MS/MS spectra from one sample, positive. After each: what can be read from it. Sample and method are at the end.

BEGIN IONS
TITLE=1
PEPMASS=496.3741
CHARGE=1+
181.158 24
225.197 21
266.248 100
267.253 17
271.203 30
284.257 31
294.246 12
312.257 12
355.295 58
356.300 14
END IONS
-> Ion C27H50N3O5+, likely [M+H]+ of C27H49N3O5; structure open. (p = 0.97). It comes off at 426 s.
Fragment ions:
  181.158 C12H21O+
  225.197 C13H25N2O+
  266.248 C17H32NO+
  271.203 C17H25N3+•
  284.257 C17H34NO2+
  355.295 C20H39N2O3+

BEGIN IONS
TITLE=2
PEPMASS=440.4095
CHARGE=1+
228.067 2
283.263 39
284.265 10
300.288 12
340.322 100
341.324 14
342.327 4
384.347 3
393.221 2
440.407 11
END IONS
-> Ion C27H54NO3+, likely [M+H]+ of C27H53NO3; structure open. (p = 0.95). It comes off at 442 s.
Fragment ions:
  283.263 C18H35O2+
  300.288 C18H38NO2+
  340.322 C21H42NO2+
  440.407 C27H54NO3+ precursor
Candidates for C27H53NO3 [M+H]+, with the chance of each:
  21% CCCCCCCCCCCCCCCC(=O)OCCN1C(C)(C)CC(O)CC1(C)C (in silico)
  79% not listed

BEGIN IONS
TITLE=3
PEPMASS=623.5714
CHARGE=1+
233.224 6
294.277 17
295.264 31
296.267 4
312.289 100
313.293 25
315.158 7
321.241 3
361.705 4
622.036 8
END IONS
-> The ion is C38H75N2O4+. (p = 0.99). It comes off at 445 s.
Fragment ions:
  294.277 C19H36NO+
  295.264 C19H35O2+
  312.289 C19H38NO2+

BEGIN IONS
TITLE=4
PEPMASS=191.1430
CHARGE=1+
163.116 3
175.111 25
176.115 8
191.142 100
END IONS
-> The ion is C13H19O+. (p = 0.99). It comes off at 446 s.
Fragment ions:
  175.111 C12H15O+ loss of CH4
  191.142 C13H19O+ precursor

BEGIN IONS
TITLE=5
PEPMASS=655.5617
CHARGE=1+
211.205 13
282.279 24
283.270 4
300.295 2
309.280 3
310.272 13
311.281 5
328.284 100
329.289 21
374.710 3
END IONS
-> The ion is C38H75N2O6+. (p = 0.97). It comes off at 452 s.
Fragment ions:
  211.205 C14H27O+
  282.279 C18H36NO+
  328.284 C19H38NO3+

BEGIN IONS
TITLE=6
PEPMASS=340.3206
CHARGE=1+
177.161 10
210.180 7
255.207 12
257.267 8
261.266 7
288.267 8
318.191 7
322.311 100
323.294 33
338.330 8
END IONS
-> The ion is C21H42NO2+. (p = 0.98). It comes off at 487 s.
Fragment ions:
  322.311 C21H40NO+ loss of H2O
  323.294 C21H39O2+ loss of NH3

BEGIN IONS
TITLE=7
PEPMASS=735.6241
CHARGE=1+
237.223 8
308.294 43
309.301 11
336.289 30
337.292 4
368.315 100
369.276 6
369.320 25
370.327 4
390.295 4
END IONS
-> The ion is C44H83N2O6+. (p = 0.93). It comes off at 504 s.
Fragment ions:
  308.294 C20H38NO+
  336.289 C21H38NO2+
  368.315 C22H42NO3+
  369.276 C20H37N2O4+

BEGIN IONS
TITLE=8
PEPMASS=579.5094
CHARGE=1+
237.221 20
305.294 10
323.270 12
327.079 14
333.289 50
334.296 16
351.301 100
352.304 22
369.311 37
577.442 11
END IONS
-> The ion is C35H67N2O4+. This ion alone may not settle the call. (p = 0.92). It comes off at 636 s.
Fragment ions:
  237.221 C16H29O+
  305.294 C20H37N2+
  323.270 C19H35N2O2+
  333.289 C21H37N2O+
  334.296 C18H40NO4+
  351.301 C21H39N2O2+
  369.311 C21H41N2O3+

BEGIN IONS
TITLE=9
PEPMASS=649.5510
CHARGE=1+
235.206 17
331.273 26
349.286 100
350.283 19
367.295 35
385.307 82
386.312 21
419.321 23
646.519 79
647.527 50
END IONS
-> Ion C39H73N2O5+, likely [M+H]+ of C39H72N2O5; structure open. (p = 0.92). It comes off at 651 s.
Fragment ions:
  235.206 C16H27O+
  331.273 C21H35N2O+
  349.286 C21H37N2O2+
  350.283 C25H36N+
  367.295 C21H39N2O3+
  385.307 C21H41N2O4+

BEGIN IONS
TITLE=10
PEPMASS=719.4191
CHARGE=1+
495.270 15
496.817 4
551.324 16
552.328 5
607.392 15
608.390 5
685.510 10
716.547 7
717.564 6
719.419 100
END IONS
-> Formula only (level 4): C42H51FN8O2, [M+H]+. It comes off at 684 s.
Fragment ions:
  495.270 C34H36FO2+
  607.392 C38H48FN6+
  719.419 C42H52FN8O2+ precursor

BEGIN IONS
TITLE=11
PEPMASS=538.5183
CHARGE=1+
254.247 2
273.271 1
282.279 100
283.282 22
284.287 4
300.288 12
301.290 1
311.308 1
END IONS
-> Ion C34H68NO3+, likely [M+H]+ of C34H67NO3; structure open. (p = 0.96). It comes off at 718 s.
Fragment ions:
  282.279 C18H36NO+
  300.288 C18H38NO2+
Candidates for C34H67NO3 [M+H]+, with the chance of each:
  25% 2-(hexadecanoylamino)ethyl hexadecanoate, CCCCCCCCCCCCCCCC(=O)NCCOC(=O)CCCCCCCCCCCCCCC
  6% N-hexadecanoyl-N-(2-hydroxyethyl)hexadecanamide, CCCCCCCCCCCCCCCC(=O)N(CCO)C(=O)CCCCCCCCCCCCCCC
  69% not listed

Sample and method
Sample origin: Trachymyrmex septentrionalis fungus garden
MS platform: maXis
This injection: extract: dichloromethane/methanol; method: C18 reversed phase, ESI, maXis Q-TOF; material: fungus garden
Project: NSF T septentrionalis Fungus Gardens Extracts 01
